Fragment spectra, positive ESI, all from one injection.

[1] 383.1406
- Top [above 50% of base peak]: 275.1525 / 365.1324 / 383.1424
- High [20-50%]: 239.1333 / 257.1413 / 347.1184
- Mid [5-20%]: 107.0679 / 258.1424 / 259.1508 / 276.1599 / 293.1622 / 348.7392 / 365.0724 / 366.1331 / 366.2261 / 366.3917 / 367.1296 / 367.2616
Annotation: Precursor ion composition C19H22F3N2OS+; no structure assigned. Retention time: 5.2 min.
Peak assignments: 107.0679 C5H9F2+; 259.1508 C17H20FO+; 293.1622 C19H21N2O+; 365.1324 C19H20F3N2S+; 383.1424 C19H22F3N2OS+ precursor

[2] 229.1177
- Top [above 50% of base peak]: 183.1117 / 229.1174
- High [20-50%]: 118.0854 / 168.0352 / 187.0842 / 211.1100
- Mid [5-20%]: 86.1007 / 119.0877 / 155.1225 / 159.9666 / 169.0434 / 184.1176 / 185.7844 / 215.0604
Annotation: Likely formula C10H16N2O4 ([M+H]+, ion C10H17N2O4+). Confidence 0.90. Retention time: 1.3 min.
Peak assignments: 118.0854 C5H12NO2+; 183.1117 C9H15N2O2+; 211.1100 C10H15N2O3+; 229.1174 C10H17N2O4+ precursor
Ranked candidates for C10H16N2O4 [M+H]+: Pyroglutamylvaline, CC(C)C(NC(=O)C1CCC(=O)N1)C(=O)O 39%; 2-[(5-oxopyrrolidine-2-carbonyl)amino]pentanoic acid, CCCC(NC(=O)C1CCC(=O)N1)C(=O)O 4%; not listed 57%

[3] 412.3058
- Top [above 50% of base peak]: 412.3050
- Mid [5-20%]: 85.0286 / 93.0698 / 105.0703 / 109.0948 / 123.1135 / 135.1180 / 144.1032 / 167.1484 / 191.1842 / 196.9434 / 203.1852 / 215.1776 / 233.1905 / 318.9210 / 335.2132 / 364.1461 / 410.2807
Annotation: Lipid: CAR 16:2;O (C23H41NO5, [M+H]+). Retention time: 4.4 min.
Peak assignments: 85.0286 C4H5O2+; 93.0698 C7H9+; 105.0703 C8H9+; 135.1180 C10H15+; 144.1032 C7H14NO2+; 215.1776 C16H23+; 233.1905 C16H25O+; 412.3050 C23H42NO5+ precursor

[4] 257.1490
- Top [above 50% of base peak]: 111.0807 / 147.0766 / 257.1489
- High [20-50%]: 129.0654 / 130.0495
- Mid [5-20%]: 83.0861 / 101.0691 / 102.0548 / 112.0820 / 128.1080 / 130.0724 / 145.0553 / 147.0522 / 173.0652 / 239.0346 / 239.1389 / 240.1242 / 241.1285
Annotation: Likely formula C12H20N2O4 ([M+H]+, ion C12H21N2O4+). Confidence 0.91. Retention time: 2.0 min.
Peak assignments: 83.0861 C6H11+; 102.0548 C4H8NO2+; 111.0807 C7H11O+; 128.1080 C7H14NO+; 129.0654 C5H9N2O2+; 130.0495 C5H8NO3+; 147.0766 C5H11N2O3+; 239.1389 C12H19N2O3+; 240.1242 C12H18NO4+; 257.1489 C12H21N2O4+ precursor
Ranked candidates for C12H20N2O4 [M+H]+: N(2)-[(2E)-3-methylhex-2-enoyl]-glutamine, CCCC(C)=CC(=O)NC(CCC(N)=O)C(=O)O 30%; 5-amino-2-(hept-2-enoylamino)-5-oxopentanoic acid, CCCCC=CC(=O)NC(CCC(N)=O)C(=O)O (in silico) 3%; not listed 67%

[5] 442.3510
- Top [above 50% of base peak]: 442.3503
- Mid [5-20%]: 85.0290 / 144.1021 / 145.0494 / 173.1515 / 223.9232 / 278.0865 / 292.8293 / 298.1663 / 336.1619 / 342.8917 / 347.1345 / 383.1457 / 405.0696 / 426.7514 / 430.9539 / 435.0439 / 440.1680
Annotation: Fragments are those of a acylcarnitine. Mass fits CAR 18:1;O, C25H47NO5, as [M+H]+. Retention time: 5.7 min.
Peak assignments: 85.0290 C4H5O2+; 144.1021 C7H14NO2+; 145.0494 C6H9O4+; 442.3503 C25H48NO5+ precursor

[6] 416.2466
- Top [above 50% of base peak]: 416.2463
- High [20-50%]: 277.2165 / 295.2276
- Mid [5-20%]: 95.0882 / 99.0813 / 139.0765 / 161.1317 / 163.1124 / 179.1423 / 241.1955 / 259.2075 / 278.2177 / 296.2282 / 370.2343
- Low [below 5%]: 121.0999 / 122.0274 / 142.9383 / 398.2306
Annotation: Likely formula C21H37NO5S ([M+H]+, ion C21H38NO5S+). Confidence 0.91. Retention time: 4.2 min.
Peak assignments: 99.0813 C6H11O+; 121.0999 C9H13+; 122.0274 C3H8NO2S+; 139.0765 C8H11O2+; 161.1317 C12H17+; 163.1124 C11H15O+; 179.1423 C12H19O+; 241.1955 C18H25+; 295.2276 C18H31O3+; 416.2463 C21H38NO5S+ precursor

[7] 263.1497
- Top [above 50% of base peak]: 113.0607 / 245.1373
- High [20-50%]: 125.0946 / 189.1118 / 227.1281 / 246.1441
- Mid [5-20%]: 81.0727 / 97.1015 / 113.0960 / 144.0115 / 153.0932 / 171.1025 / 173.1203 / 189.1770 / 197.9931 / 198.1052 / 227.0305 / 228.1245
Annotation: Likely formula C12H22O6 ([M+H]+, ion C12H23O6+). Confidence 0.93. Retention time: 3.0 min.
Peak assignments: 97.1015 C7H13+; 113.0607 C6H9O2+; 113.0960 C7H13O+; 125.0946 C8H13O+; 171.1025 C9H15O3+; 189.1118 C9H17O4+; 227.1281 C12H19O4+; 245.1373 C12H21O5+

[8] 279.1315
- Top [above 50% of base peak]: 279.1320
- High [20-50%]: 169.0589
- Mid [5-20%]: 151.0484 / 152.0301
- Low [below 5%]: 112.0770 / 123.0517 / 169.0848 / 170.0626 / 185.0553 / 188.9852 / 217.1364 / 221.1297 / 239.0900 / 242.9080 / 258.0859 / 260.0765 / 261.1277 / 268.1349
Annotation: Likely formula C12H20N2O4 ([M+Na]+, ion C12H20N2NaO4+). Likely class: Carboxylic acids and derivatives. This ion alone may not settle the call. Confidence 0.92. Retention time: 2.8 min.
Peak assignments: 112.0770 C6H10NO+; 123.0517 C4H8N2NaO+; 152.0301 C5H7NNaO3+; 221.1297 C12H17N2O2+; 279.1320 C12H20N2NaO4+ precursor

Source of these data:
Organism: Homo sapiens
Instrument: maXis
Study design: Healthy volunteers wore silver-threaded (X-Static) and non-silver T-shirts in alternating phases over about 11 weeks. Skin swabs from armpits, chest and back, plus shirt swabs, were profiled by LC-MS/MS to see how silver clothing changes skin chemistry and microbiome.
Sample metadata: clinical group: healthy; method: reverse phase C18, positive ESI, Maxis Impact II; material: skin swab, armpit; time: Week 6
Dataset: Lululemon clothes study
Tags: clothes, beauty
Accession: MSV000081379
